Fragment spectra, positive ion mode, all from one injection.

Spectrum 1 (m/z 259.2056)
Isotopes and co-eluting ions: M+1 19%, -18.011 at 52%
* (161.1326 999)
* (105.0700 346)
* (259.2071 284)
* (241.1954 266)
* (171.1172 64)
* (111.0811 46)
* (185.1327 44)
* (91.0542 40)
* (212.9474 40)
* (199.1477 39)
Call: Composition C18H27O+; not identified further. It comes off at 750 s. CE 32.
Peaks: 105.0700: C8H9+ (C10H18O lost) | 111.0811: C7H11O+ (C11H16 lost) | 161.1326: C12H17+ (C6H10O lost) | 171.1172: C13H15+ (C5H12O lost) | 185.1327: C14H17+ (C4H10O lost) | 241.1954: C18H25+ (H2O lost) | 259.2071: precursor

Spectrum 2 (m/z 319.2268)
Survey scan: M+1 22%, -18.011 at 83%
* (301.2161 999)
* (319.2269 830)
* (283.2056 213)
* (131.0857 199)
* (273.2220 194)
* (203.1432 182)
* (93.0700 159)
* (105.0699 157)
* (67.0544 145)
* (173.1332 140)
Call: Composition C20H31O3+; not identified further. It comes off at 742 s. CE 32.
Peaks: 67.0544: C5H7+ | 93.0700: C7H9+ | 105.0699: C8H9+ | 131.0857: C10H11+ (C10H20O3 lost) | 173.1332: C13H17+ (C7H14O3 lost) | 203.1432: C14H19O+ (C6H12O2 lost) | 273.2220: C19H29O+ (CH2O2 lost) | 283.2056: C20H27O+ (2 H2O lost) | 301.2161: C20H29O2+ (H2O lost) | 319.2269: precursor

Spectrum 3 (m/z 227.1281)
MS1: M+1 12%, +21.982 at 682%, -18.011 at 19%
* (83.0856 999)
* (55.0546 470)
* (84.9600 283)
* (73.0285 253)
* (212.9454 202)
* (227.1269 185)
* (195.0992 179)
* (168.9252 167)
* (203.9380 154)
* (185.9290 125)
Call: C12H19O4+; most likely C12H18O4 as [M+H]+. No structure assigned. It comes off at 749 s. CE 32.
Peaks: 55.0546: C4H7+ (C8H12O4 lost) | 73.0285: C3H5O2+ (C9H14O2 lost) | 83.0856: C6H11+ (C6H8O4 lost) | 227.1269: precursor
Possible structures for C12H18O4 [M+H]+ (probability): 29% 1,6-Bis(acryloyloxy)hexane, C=CC(=O)OCCCCCCOC(=O)C=C | 6% (3-methyl-5-prop-2-enoyloxypentyl) prop-2-enoate, C=CC(=O)OCCC(C)CCOC(=O)C=C | 65% something else

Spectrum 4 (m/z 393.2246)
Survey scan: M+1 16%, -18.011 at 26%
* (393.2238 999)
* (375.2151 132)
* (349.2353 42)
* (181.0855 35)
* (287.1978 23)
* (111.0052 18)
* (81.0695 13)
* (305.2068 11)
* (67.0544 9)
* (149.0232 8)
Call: C20H34NaO6+; most likely C20H34O6 as [M+Na]+. No structure assigned. It comes off at 756 s. CE 32.
Peaks: 67.0544: C5H7+ | 81.0695: C6H9+ | 111.0052: C3H4NaO3+ | 149.0232: C8H5O3+ | 181.0855: C10H13O3+ | 287.1978: C17H28NaO2+ (C3H6O4 lost) | 349.2353: C19H34NaO4+ (CO2 lost) | 375.2151: C20H32NaO5+ (H2O lost) | 393.2238: precursor
Possible structures for C20H34O6 [M+Na]+ (probability): 19% CC1CCCC2(C)OC2CCOC(=O)CC(O)C(C)(C)C(=O)C(C)C1O | 15% Platenolide II, CCC1CC(C)C(O)C=CC=CCC(C)OC(=O)CC(O)C(OC)C1O | 9% CC1CC2OC2(C)CCCC(C)C(O)CC(=O)C(C)(C)C(O)CC(=O)O1 | 57% something else

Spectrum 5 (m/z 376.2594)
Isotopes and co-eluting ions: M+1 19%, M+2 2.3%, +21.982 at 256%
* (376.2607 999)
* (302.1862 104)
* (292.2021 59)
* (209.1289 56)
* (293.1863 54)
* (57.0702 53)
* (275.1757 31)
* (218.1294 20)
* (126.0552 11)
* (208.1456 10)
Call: Composition C21H34N3O3+; not identified further. It comes off at 750 s. CE 32.
Peaks: 57.0702: C4H9+ | 126.0552: C6H8NO2+ | 209.1289: C11H17N2O2+ (C10H17NO lost) | 218.1294: C12H16N3O+ (C9H18O2 lost) | 275.1757: C16H23N2O2+ (C5H11NO lost) | 292.2021: C16H26N3O2+ (C5H8O lost) | 293.1863: C16H25N2O3+ (C5H9N lost) | 302.1862: C17H24N3O2+ (C4H10O lost) | 376.2607: precursor

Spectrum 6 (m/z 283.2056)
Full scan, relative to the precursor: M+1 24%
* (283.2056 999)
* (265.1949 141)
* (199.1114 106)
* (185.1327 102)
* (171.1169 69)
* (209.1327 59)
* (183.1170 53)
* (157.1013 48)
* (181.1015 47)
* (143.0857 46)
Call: Composition C20H27O+; not identified further. Possibly an in-source product of scan 2. It comes off at 744 s. CE 32.
Peaks: 143.0857: C11H11+ (C9H16O lost) | 157.1013: C12H13+ (C8H14O lost) | 171.1169: C13H15+ (C7H12O lost) | 181.1015: C14H13+ (C6H14O lost) | 183.1170: C14H15+ (C6H12O lost) | 185.1327: C14H17+ (C6H10O lost) | 199.1114: C14H15O+ (C6H12 lost) | 209.1327: C16H17+ (C4H10O lost) | 265.1949: C20H25+ (H2O lost) | 283.2056: precursor

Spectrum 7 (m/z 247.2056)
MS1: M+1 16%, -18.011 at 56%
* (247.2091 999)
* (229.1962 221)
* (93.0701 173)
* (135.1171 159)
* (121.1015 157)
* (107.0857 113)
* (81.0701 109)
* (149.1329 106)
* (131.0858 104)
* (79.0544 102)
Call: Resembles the [M+H-H2O]+ spectrum of 2-Methyl-6-methylidene-9-propan-2-yl-11-oxatricyclo[6.2.1.01,5]undecan-8-ol (C=C1CC2(O)OC3(CC2C(C)C)C(C)CCC13, m/z 219.1743); the precursor differs by +C2H4. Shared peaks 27, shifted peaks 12. Ion formula C17H27O+. The scaffold is a hypothesis. It comes off at 745 s. CE 32.
Peaks: 79.0544: C6H7+ (C11H20O lost) | 81.0701: C6H9+ (C11H18O lost) | 93.0701: C7H9+ (C10H18O lost) | 107.0857: C8H11+ (C9H16O lost) | 121.1015: C9H13+ (C8H14O lost) | 131.0858: C10H11+ (C7H16O lost) | 135.1171: C10H15+ (C7H12O lost) | 149.1329: C11H17+ (C6H10O lost) | 229.1962: C17H25+ (H2O lost)

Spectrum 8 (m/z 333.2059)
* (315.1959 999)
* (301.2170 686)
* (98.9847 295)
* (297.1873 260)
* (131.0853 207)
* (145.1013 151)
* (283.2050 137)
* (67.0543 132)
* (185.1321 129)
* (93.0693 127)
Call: Composition C20H29O4+; not identified further. It comes off at 748 s. CE 32.
Peaks: 67.0543: C5H7+ | 93.0693: C7H9+ | 131.0853: C10H11+ | 145.1013: C11H13+ (C9H16O4 lost) | 185.1321: C14H17+ (C6H12O4 lost) | 315.1959: C20H27O3+ (H2O lost)

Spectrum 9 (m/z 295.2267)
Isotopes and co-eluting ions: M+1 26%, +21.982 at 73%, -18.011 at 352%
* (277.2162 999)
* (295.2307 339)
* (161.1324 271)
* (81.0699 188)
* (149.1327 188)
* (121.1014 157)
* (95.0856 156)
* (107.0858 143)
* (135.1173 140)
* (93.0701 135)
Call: Composition C18H31O3+; not identified further. It comes off at 749 s. CE 32.
Peaks: 81.0699: C6H9+ | 93.0701: C7H9+ | 95.0856: C7H11+ | 107.0858: C8H11+ (C10H20O3 lost) | 121.1014: C9H13+ (C9H18O3 lost) | 135.1173: C10H15+ (C8H16O3 lost) | 149.1327: C11H17+ (C7H14O3 lost) | 161.1324: C12H17+ (C6H14O3 lost) | 277.2162: C18H29O2+ (H2O lost)

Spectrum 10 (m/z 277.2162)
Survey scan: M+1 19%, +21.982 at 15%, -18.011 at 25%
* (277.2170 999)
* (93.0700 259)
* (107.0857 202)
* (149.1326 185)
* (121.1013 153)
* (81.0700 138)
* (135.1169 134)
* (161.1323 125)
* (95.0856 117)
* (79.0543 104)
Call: Composition C18H29O2+; not identified further. It comes off at 748 s. CE 32.
Peaks: 79.0543: C6H7+ (C12H22O2 lost) | 81.0700: C6H9+ (C12H20O2 lost) | 93.0700: C7H9+ (C11H20O2 lost) | 95.0856: C7H11+ (C11H18O2 lost) | 107.0857: C8H11+ (C10H18O2 lost) | 121.1013: C9H13+ (C9H16O2 lost) | 135.1169: C10H15+ (C8H14O2 lost) | 149.1326: C11H17+ (C7H12O2 lost) | 161.1323: C12H17+ (C6H12O2 lost) | 277.2170: precursor

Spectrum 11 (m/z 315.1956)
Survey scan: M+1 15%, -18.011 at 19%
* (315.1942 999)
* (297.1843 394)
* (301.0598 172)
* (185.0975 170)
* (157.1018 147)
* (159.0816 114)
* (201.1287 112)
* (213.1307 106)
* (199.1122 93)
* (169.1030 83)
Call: Composition C20H27O3+; not identified further. It comes off at 752 s. CE 32.
Peaks: 157.1018: C12H13+ (C8H14O3 lost) | 199.1122: C14H15O+ (C6H12O2 lost) | 297.1843: C20H25O2+ (H2O lost) | 315.1942: precursor

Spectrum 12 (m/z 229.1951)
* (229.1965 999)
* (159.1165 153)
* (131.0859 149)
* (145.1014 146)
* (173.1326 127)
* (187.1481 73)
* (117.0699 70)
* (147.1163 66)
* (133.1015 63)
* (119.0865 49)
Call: Composition C17H25+; not identified further. It comes off at 745 s. CE 32.
Peaks: 117.0699: C9H9+ (C8H16 lost) | 119.0865: C9H11+ (C8H14 lost) | 131.0859: C10H11+ (C7H14 lost) | 133.1015: C10H13+ (C7H12 lost) | 145.1014: C11H13+ (C6H12 lost) | 147.1163: C11H15+ (C6H10 lost) | 159.1165: C12H15+ (C5H10 lost) | 173.1326: C13H17+ (C4H8 lost) | 187.1481: C14H19+ (C3H6 lost) | 229.1965: precursor

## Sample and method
Acquired on: Thermo Q Exactive HF-X Orbitrap
Run type: pooled QC
Sample: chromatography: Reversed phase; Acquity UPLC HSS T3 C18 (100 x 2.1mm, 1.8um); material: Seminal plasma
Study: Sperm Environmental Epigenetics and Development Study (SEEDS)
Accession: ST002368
